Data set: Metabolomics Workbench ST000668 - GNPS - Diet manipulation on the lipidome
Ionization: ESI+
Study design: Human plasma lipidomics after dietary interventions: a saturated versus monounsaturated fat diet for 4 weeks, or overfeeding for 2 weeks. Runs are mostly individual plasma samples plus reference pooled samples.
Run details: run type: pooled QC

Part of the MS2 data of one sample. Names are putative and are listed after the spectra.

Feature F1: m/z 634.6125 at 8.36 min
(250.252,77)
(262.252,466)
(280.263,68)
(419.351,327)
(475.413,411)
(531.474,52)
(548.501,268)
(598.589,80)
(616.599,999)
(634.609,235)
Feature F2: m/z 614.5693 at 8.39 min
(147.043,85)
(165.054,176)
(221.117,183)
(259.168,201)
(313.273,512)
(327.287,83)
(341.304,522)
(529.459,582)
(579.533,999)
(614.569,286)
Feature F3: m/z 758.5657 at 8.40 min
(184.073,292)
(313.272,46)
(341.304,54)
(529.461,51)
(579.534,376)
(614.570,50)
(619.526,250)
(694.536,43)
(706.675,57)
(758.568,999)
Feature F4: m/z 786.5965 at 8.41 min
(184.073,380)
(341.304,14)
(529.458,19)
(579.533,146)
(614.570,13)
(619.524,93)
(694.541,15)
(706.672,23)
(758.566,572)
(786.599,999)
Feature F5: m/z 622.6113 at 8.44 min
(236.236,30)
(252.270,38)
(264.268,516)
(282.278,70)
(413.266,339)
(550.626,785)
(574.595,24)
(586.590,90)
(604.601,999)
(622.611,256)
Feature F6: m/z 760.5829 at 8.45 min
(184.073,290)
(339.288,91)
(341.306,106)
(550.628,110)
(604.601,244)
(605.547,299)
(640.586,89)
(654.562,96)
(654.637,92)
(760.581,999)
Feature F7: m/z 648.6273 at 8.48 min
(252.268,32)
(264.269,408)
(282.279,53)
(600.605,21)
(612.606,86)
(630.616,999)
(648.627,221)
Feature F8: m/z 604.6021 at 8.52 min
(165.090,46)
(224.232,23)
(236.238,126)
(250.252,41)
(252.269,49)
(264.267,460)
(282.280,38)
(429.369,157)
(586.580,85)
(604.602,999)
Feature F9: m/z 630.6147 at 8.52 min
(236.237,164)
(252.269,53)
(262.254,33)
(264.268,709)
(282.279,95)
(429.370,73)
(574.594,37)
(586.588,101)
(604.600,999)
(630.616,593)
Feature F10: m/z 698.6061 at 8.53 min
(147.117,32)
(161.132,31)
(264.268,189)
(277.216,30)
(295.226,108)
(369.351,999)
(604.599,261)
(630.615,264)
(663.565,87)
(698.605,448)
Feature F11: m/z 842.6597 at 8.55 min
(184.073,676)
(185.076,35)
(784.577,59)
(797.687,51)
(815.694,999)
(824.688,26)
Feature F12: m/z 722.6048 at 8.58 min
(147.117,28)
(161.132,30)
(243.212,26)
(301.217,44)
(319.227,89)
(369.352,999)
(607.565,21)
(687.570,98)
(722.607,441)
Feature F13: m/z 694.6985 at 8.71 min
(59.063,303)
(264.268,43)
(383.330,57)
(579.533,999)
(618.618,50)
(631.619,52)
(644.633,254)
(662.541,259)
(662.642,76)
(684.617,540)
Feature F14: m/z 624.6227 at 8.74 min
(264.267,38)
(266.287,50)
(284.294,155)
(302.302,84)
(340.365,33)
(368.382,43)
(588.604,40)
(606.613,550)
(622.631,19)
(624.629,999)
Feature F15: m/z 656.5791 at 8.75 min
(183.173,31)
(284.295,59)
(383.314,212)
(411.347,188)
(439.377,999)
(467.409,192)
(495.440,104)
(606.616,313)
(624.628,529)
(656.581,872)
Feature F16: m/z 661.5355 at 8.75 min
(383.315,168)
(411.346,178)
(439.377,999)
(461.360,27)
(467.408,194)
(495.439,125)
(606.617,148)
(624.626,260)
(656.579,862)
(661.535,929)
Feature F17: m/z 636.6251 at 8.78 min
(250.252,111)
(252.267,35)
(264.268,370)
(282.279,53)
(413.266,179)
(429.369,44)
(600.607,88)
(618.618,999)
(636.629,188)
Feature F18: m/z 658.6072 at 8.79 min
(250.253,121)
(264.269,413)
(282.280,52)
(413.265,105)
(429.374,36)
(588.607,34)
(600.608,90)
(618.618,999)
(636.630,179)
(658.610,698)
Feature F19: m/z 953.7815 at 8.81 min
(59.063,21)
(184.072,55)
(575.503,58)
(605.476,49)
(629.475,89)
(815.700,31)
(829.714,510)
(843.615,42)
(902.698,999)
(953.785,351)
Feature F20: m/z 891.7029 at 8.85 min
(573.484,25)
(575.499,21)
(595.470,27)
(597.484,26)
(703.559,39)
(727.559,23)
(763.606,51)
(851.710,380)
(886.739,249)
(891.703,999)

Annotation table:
F1 (634.6125): Ion formula C41H80NO3+; adduct and structure open.
Fragment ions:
- 250.252 C17H32N+
- 262.252 C18H32N+
- 280.263 C18H34NO+
- 548.501 C35H66NO3+ (C6H14 lost)
- 598.589 C41H76NO+ (2 H2O lost)
- 616.599 C41H78NO2+ (H2O lost)
- 634.609 C41H80NO3+ precursor
F2 (614.5693): Level 3: DG 16:0_18:0 | C37H72O5 | [M+NH4]+.
Fragment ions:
- 313.273 C19H37O3+
- 327.287 C20H39O3+
- 341.304 C21H41O3+
- 579.533 C37H71O4+ (H2O + NH3 lost)
- 614.569 C37H76NO5+ precursor
F3 (758.5657): [M+H]+ of PC 34:2, C42H80NO8P (rule-based lipid annotation). Sum composition; the individual chains are not resolved. May be an in-source fragment of F4.
Fragment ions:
- 184.073 C5H15NO4P+
- 313.272 C19H37O3+
- 341.304 C21H41O3+
- 529.461 C35H61O3+
- 579.534 C37H71O4+
- 614.570 C37H76NO5+
- 694.536 C37H77NO8P+ (C5H4 lost)
- 758.568 C42H81NO8P+ precursor
F4 (786.5965): PC 36:2, C44H84NO8P, [M+H]+; phosphatidylcholine by its class-specific fragments. Only the total of carbons and double bonds is known.
Fragment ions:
- 184.073 C5H15NO4P+
- 579.533 C37H71O4+
- 758.566 C42H81NO8P+ (C2H4 lost)
- 786.599 C44H85NO8P+ precursor
F5 (622.6113): [M+H]+ of Cer 18:1;O2/22:0, C40H79NO3 (rule-based lipid annotation).
Fragment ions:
- 264.268 C18H34N+
- 282.278 C18H36NO+
- 550.626 C38H80N+ (C2O3 lost)
- 586.590 C40H76NO+ (2 H2O lost)
- 604.601 C40H78NO2+ (H2O lost)
- 622.611 C40H80NO3+ precursor
F6 (760.5829): Fragments are those of a phosphatidylcholine. Mass fits PC 34:1, C42H82NO8P, as [M+H]+.
Fragment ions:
- 184.073 C5H15NO4P+
- 339.288 C21H39O3+
- 341.306 C21H41O3+
- 550.628 C38H80N+
- 604.601 C40H78NO2+
- 640.586 C39H78NO5+
- 760.581 C42H83NO8P+ precursor
F7 (648.6273): Cer 18:1;O2/24:1, C42H81NO3, [M+H]+; ceramide by its class-specific fragments.
Fragment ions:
- 264.269 C18H34N+
- 282.279 C18H36NO+
- 612.606 C42H78NO+ (2 H2O lost)
- 630.616 C42H80NO2+ (H2O lost)
- 648.627 C42H82NO3+ precursor
F8 (604.6021): Ion formula C40H78NO2+; adduct and structure open. Class: Sphingolipids. (p = 0.96).
Fragment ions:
- 165.090 C10H13O2+
- 236.238 C16H30N+
- 250.252 C17H32N+
- 252.269 C17H34N+
- 264.267 C18H34N+
- 282.280 C18H36NO+
- 604.602 C40H78NO2+ precursor
F9 (630.6147): Formula only (level 4): ion C42H80NO2+; adduct uncertain. Possibly an in-source product of F7.
Fragment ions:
- 236.237 C16H30N+
- 252.269 C17H34N+
- 264.268 C18H34N+
- 282.279 C18H36NO+
- 586.588 C40H76NO+ (C2H4O lost)
- 604.600 C40H78NO2+ (C2H2 lost)
- 630.616 C42H80NO2+ precursor
F10 (698.6061): Ion formula C45H80NO4+; adduct and structure open. Class: Steroids and steroid derivatives.
Fragment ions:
- 264.268 C18H34N+
- 295.226 C18H31O3+
- 369.351 C27H45+
- 663.565 C45H75O3+ (H2O + NH3 lost)
- 698.605 C45H80NO4+ precursor
F11 (842.6597): [M+H]+ of PC 40:2, C48H92NO8P (rule-based lipid annotation). Sum composition; the individual chains are not resolved.
Fragment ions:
- 184.073 C5H15NO4P+
- 784.577 C44H83NO8P+ (C4H10 lost)
F12 (722.6048): Lipid CE 20:4;O2 (C47H76O4, [M+NH4]+); chains and positions are not fixed. (p = 0.93).
Fragment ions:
- 301.217 C20H29O2+
- 319.227 C20H31O3+
- 369.352 C27H45+
- 687.570 C47H75O3+ (H2O + NH3 lost)
- 722.607 C47H80NO4+ precursor
F13 (694.6985): Unassigned.
F14 (624.6227): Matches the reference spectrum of Cer 40:0;O2: C40H81NO3, ion [M+H]+.
Fragment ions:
- 284.294 C18H38NO+
- 588.604 C40H78NO+ (2 H2O lost)
- 606.613 C40H80NO2+ (H2O lost)
- 624.629 C40H82NO3+ precursor
F15 (656.5791): triacylglycerol; TG 36:0; C39H74O6; [M+NH4]+. Sum composition; the individual chains are not resolved.
Fragment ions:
- 284.295 C18H38NO+
- 383.314 C23H43O4+
- 411.347 C25H47O4+
- 439.377 C27H51O4+
- 467.409 C29H55O4+
- 495.440 C31H59O4+
- 656.581 C39H78NO6+ precursor
F16 (661.5355): Ion formula probably C39H74NaO6+.
F17 (636.6251): ceramide; Cer 18:1;O2/23:0; C41H81NO3; [M+H]+.
Fragment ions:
- 250.252 C17H32N+
- 264.268 C18H34N+
- 282.279 C18H36NO+
- 600.607 C41H78NO+ (2 H2O lost)
- 618.618 C41H80NO2+ (H2O lost)
- 636.629 C41H82NO3+ precursor
F18 (658.6072): Likely formula C41H81NO3 ([M+Na]+, ion C41H81NNaO3+). Class: Sphingolipids.
Fragment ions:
- 250.253 C17H32N+
- 264.269 C18H34N+
- 282.280 C18H36NO+
- 658.610 C41H81NNaO3+ precursor
F19 (953.7815): Unknown.
F20 (891.7029): Ion formula probably C55H96NaO7+.
Fragment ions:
- 703.559 C45H76NaO4+
- 891.703 C55H96NaO7+ precursor
